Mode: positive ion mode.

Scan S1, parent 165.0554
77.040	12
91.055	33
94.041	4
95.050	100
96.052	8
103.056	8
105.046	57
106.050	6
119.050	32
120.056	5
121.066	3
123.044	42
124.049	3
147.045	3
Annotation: Fragment formulas: 123.044 C7H7O2+, 119.050 C8H7O+, 103.056 C8H7+, 95.050 C6H7O+, 91.055 C7H7+, 77.040 C6H5+. Composition C9H9O3+; not identified further. (p = 1.00). Retention 0.3 min.

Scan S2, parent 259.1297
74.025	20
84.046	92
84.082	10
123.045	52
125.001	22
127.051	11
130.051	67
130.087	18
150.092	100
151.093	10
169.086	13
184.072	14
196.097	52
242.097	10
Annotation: Peaks explained: 196.097 C10H14NO3+, 150.092 C9H12NO+, 130.051 C5H8NO3+, 84.046 C4H6NO+. Likely formula C11H18N2O5 ([M+H]+, ion C11H19N2O5+). Class: Carboxylic acids and derivatives. (p = 0.96). Retention 0.5 min.
Chance of each structure for C11H18N2O5 [M+H]+: C=C(C)CC(NC(=O)CCC(N)C(=O)O)C(=O)O (in silico), p=13%; CC=CCC(NC(=O)CCC(N)C(=O)O)C(=O)O (in silico), p=3%; not listed, p=84%

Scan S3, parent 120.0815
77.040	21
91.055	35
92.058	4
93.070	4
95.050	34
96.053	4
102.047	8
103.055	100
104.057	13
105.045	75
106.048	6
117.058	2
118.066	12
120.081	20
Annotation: Assigned ions: 103.055 C8H7+, 93.070 C7H9+, 91.055 C7H7+, 77.040 C6H5+. Composition C8H10N+; not identified further. (p = 1.00). Retention 0.5 min.

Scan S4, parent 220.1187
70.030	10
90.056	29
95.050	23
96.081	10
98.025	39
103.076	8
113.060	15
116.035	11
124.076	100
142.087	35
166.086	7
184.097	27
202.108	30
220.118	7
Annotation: Fragments: 202.108 C9H16NO4+, 142.087 C7H12NO2+, 124.076 C7H10NO+, 98.025 C4H4NO2+. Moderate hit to pantothenic acid, OCC(C)(C)C(O)C(=O)NCCC(=O)O; C9H17NO5 as [M+H]+. The formula is firmer than the structure. Retention 0.6 min.

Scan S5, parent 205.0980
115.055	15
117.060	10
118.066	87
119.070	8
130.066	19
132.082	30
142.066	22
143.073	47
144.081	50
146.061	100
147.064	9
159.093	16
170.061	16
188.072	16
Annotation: Fragment formulas: 146.061 C9H8NO+, 144.081 C10H10N+, 132.082 C9H10N+, 118.066 C8H8N+. Level 2: Tryptophan | C11H12N2O2 | [M+H]+ | NC(Cc1c[nH]c2ccccc12)C(=O)O. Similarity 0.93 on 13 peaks. Retention 0.9 min.

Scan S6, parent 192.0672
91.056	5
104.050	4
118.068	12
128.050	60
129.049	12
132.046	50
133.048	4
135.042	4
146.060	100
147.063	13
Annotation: Neutral losses: C2H4O2 (acetic acid) to 132.046. Characteristic ions: 91.056 benzyl/tropylium. Putatively (2-oxo-2,3-dihydro-1H-indol-3-yl)acetic acid (C10H9NO3, [M+H]+): O=C(O)CC1C(=O)Nc2ccccc21 Ambiguous: 2-oxo-1,2,3,4-tetrahydroquinoline-4-carboxylic acid (O=C1CC(C(=O)O)c2ccccc2N1) fits too. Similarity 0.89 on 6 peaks. Retention 1.6 min.

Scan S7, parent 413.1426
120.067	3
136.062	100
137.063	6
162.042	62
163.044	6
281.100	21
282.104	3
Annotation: [M+H]+, C15H20N6O8, OC1C(O)C(CO)OC1n1cnc2c(NC(=O)NC(C(=O)O)C(C)O)ncnc21, N6-Threonylcarbamoyladenosine [level 2]. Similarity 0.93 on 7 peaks. Retention 2.4 min.

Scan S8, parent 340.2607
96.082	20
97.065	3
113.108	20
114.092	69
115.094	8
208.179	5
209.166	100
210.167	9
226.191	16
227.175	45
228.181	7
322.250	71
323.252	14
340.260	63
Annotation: Peaks explained: 322.250 C18H32N3O2+, 209.166 C12H21N2O+, 114.092 C6H12NO+, 96.082 C6H10N+. Likely formula C18H33N3O3 ([M+H]+, ion C18H34N3O3+). Class: Lactams. (p = 0.91). Retention 3.2 min.
Chance of each structure for C18H33N3O3 [M+H]+: O=C1CCCCCNC(=O)CCCCCNC(=O)CCCCCN1, p=52%; not listed, p=48%

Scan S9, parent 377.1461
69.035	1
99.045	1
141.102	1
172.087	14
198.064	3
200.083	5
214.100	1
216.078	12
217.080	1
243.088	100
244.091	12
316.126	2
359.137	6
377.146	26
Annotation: Main product ions: 359.137 C17H19N4O5+, 216.078 C11H10N3O2+, 172.087 C10H10N3+. [M+H]+, C17H20N4O6, Cc1cc2nc3c(=O)[nH]c(=O)nc-3n(CC(O)C(O)C(O)CO)c2cc1C, Riboflavin [level 2]. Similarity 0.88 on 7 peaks. Retention 3.3 min.

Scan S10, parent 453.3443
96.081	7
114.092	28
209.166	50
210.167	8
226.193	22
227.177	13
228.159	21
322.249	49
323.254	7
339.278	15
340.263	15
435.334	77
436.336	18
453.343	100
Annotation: Assigned ions: 435.334 C24H43N4O3+, 322.249 C18H32N3O2+, 209.166 C12H21N2O+. Composition C24H45N4O4+; not identified further. (p = 0.98). Retention 3.7 min.

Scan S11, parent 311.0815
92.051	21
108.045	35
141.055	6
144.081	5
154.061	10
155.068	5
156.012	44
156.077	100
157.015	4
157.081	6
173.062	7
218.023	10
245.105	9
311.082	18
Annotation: Main product ions: 156.077 C6H10N3O2+, 156.012 C6H6NO2S+, 108.045 C6H6NO+. [M+H]+ of Sulfadimethoxine (C12H14N4O4S); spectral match. c1(N)ccc(S(=O)(=O)Nc2cc(OC)nc(OC)n2)cc1 Ambiguous: Sulfadoxine (COc1ncnc(NS(=O)(=O)c2ccc(N)cc2)c1OC) fits too. Retention 4.4 min.

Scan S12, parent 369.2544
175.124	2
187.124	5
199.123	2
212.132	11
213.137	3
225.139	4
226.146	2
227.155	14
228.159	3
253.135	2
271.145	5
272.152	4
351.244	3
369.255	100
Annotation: Main product ions: 351.244 C23H31N2O+, 271.145 C16H19N2O2+, 227.155 C15H19N2+, 225.139 C15H17N2+, 187.124 C12H15N2+, 175.124 C11H15N2+. Likely formula C23H32N2O2 ([M+H]+, ion C23H33N2O2+). (p = 0.83). Retention 5.1 min.

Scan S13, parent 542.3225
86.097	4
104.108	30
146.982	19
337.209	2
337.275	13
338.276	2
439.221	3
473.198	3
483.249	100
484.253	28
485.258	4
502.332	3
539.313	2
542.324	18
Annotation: Fragment formulas: 483.249 C23H41NaO7P+, 146.982 C2H5NaO4P+, 104.108 C5H14NO+. Likely formula C26H50NO7P ([M+Na]+, ion C26H50NNaO7P+). Class: Glycerophospholipids. (p = 0.99). Retention 6.8 min.

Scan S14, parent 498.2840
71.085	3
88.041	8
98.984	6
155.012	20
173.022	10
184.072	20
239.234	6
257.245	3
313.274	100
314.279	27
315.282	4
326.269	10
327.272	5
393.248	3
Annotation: Assigned ions: 313.274 C19H37O3+, 173.022 C3H10O6P+, 155.012 C3H8O5P+. Composition C22H45NO9P+; not identified further. Class: Glycerophospholipids. (p = 1.00). Retention 6.9 min.

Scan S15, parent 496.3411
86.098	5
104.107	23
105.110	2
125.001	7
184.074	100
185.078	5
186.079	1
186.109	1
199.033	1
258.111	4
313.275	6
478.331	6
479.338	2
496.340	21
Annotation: Fragment formulas: 313.275 C19H37O3+, 184.074 C5H15NO4P+, 125.001 C2H6O4P+, 104.107 C5H14NO+. [M+H]+ of LPC 16:0, C24H50NO7P (rule-based lipid annotation). The spectrum gives chain length, not branching or attachment site. Retention 7.0 min.

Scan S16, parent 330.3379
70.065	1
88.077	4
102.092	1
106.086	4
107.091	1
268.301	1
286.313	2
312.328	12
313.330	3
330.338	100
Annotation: Fragment formulas: 312.328 C20H42NO+, 286.313 C18H40NO+, 268.301 C18H38N+. Composition C20H44NO2+; not identified further. Class: Fatty Acyls. (p = 1.00). Retention 7.0 min.

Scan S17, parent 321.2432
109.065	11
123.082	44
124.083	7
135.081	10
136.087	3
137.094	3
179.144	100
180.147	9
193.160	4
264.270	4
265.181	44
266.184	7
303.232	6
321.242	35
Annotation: Fragment formulas: 265.181 C16H25O3+, 179.144 C12H19O+, 123.082 C8H11O+, 109.065 C7H9O+. Composition C20H33O3+; not identified further. (p = 1.00). Retention 7.1 min.

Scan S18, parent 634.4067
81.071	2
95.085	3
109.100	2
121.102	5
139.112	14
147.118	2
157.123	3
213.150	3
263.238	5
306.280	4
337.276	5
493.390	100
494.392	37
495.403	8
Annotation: Assigned ions: 493.390 C30H53O5+, 263.238 C18H31O+, 139.112 C9H15O+. Composition C32H61NO9P+; not identified further. (p = 0.98). Retention 7.4 min.

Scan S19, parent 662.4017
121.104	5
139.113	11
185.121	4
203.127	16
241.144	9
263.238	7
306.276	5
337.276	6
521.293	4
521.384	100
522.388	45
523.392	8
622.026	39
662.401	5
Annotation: Main product ions: 521.384 C31H53O6+, 241.144 C13H21O4+, 139.113 C9H15O+. Composition C33H61NO10P+; not identified further. Class: Glycerophospholipids. (p = 0.99). Retention 7.4 min.

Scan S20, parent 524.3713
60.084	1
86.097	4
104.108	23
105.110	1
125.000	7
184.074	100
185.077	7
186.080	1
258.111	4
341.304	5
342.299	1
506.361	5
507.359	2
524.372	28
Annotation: Lipid: LPC 18:0 (C26H54NO7P, [M+H]+). Retention 7.6 min.

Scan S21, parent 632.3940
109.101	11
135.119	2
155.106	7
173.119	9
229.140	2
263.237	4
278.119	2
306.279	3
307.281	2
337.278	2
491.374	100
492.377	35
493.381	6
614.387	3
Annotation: Main product ions: 491.374 C30H51O5+, 263.237 C18H31O+, 173.119 C9H17O3+. Composition C32H59NO9P+; not identified further. Class: Glycerophospholipids. (p = 0.97). Retention 7.6 min.

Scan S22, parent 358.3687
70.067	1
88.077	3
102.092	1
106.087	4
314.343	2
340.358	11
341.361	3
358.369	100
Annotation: Main product ions: 340.358 C22H46NO+, 314.343 C20H44NO+. Composition C22H48NO2+; not identified further. (p = 1.00). Retention 7.7 min.

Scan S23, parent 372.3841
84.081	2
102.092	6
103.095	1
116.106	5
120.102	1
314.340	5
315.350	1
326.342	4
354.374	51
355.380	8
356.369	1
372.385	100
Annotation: Fragments: 354.374 C23H48NO+, 326.342 C21H44NO+, 102.092 C5H12NO+. Likely formula C23H49NO2 ([M+H]+, ion C23H50NO2+). Class: Organonitrogen compounds. (p = 0.92). Retention 7.9 min.
Chance of each structure for C23H49NO2 [M+H]+: CCCCCCCCCCCCCCCCCCN(CCO)CC(C)O (in silico), p=18%; not listed, p=82%

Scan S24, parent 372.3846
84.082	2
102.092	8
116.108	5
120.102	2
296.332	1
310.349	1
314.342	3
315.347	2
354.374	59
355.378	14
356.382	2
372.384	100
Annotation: Peaks explained: 354.374 C23H48NO+, 314.342 C20H44NO+, 116.108 C6H14NO+, 102.092 C5H12NO+. Likely formula C23H49NO2 ([M+H]+, ion C23H50NO2+). (p = 0.92). Retention 7.9 min.
Chance of each structure for C23H49NO2 [M+H]+: CCCCCCCCCCCCCCCCCCN(CCO)CC(C)O (in silico), p=18%; not listed, p=82%

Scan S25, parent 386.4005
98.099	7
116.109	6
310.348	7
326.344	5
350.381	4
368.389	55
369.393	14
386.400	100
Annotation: Fragments: 368.389 C24H50NO+, 310.348 C21H44N+. Composition C24H52NO2+; not identified further. (p = 0.98). Retention 8.1 min.
Chance of each structure for C24H51NO2 [M+H]+: 1-(2-hydroxypropylamino)henicosan-2-ol, CCCCCCCCCCCCCCCCCCCC(O)CNCC(C)O, p=6%; 1-[2-hydroxypropyl(octadecyl)amino]propan-2-ol, CCCCCCCCCCCCCCCCCCN(CC(C)O)CC(C)O, p=5%; not listed, p=89%

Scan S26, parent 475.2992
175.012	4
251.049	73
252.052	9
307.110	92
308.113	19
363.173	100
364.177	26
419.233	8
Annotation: Assigned ions: 363.173 C20H28O4P+, 307.110 C16H20O4P+. Likely formula C28H43O4P ([M+H]+, ion C28H44O4P+). Class: Organic phosphoric acids and derivatives. (p = 0.90). Retention 8.3 min.
Chance of each structure for C28H43O4P [M+H]+: bis(2,4-ditert-butylphenyl) hydrogen phosphate, CC(C)(C)c1ccc(OP(=O)(O)Oc2ccc(C(C)(C)C)cc2C(C)(C)C)c(C(C)(C)C)c1, p=30%; bis(2,6-ditert-butylphenyl) hydrogen phosphate, CC(C)(C)c1cccc(C(C)(C)C)c1OP(=O)(O)Oc1c(C(C)(C)C)cccc1C(C)(C)C, p=7%; CC(C)(C)CC(C)(C)c1ccc(OP(=O)(O)Oc2ccc(C(C)(C)CC(C)(C)C)cc2)cc1, p=4%; bis(3,5-ditert-butylphenyl) hydrogen phosphate, CC(C)(C)c1cc(OP(=O)(O)Oc2cc(C(C)(C)C)cc(C(C)(C)C)c2)cc(C(C)(C)C)c1, p=3%; not listed, p=56%

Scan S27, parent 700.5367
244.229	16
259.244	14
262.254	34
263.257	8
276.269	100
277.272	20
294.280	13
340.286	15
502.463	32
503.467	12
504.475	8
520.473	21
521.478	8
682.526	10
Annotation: Peaks explained: 502.463 C33H60NO2+, 276.269 C19H34N+, 262.254 C18H32N+. [M+H]+ of HexCer 33:2;O3, C39H73NO9. (p = 0.93). Retention 9.6 min.

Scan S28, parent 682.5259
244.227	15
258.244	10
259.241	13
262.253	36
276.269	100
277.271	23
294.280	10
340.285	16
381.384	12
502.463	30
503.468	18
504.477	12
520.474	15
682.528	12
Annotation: Assigned ions: 276.269 C19H34N+, 262.253 C18H32N+. Composition C39H72NO8+; not identified further. (p = 0.99). Retention 9.6 min.

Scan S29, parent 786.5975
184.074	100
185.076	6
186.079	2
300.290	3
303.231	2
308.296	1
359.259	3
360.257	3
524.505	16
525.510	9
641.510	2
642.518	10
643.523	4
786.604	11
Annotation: Assigned ions: 524.505 C33H66NO3+, 184.074 C5H15NO4P+. Composition C44H85NO8P+; not identified further. (p = 1.00). Retention 9.7 min.

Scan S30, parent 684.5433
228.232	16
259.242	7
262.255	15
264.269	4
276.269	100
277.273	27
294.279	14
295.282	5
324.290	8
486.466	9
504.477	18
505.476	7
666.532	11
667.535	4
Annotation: Main product ions: 294.279 C19H36NO+, 276.269 C19H34N+, 262.255 C18H32N+, 228.232 C14H30NO+. Likely formula C39H73NO8 ([M+H]+, ion C39H74NO8+). (p = 0.99). Retention 9.8 min.

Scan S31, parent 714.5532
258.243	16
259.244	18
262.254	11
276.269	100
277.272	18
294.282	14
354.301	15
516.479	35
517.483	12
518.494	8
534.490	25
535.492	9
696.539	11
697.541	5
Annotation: Main product ions: 534.490 C34H64NO3+, 516.479 C34H62NO2+, 276.269 C19H34N+. Likely formula C40H75NO9 ([M+H]+, ion C40H76NO9+). Class: Sphingolipids. (p = 0.98). Retention 9.8 min.

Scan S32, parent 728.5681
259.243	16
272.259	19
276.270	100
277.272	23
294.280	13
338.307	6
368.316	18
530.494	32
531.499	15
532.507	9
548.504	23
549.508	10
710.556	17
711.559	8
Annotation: Main product ions: 548.504 C35H66NO3+, 530.494 C35H64NO2+, 276.270 C19H34N+, 272.259 C16H34NO2+. [M+H]+ of HexCer 35:2;O3, C41H77NO9. (p = 0.96). Retention 10.1 min.

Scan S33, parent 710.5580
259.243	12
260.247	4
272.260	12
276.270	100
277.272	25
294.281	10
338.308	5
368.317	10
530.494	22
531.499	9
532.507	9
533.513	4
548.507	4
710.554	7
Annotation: Fragment formulas: 530.494 C35H64NO2+, 276.270 C19H34N+, 272.260 C16H34NO2+, 259.243 C19H31+. Composition C41H76NO8+; not identified further. (p = 0.99). Retention 10.2 min.

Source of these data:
Source given for the study: food metagenome
MS platform: maXis
Method: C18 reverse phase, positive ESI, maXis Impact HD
Material: food
Extract: ethanol-water
Dataset: GFOP - Food - Plate1-26;28
Keywords: Food, Global FoodOmics, GFOP, Beverage
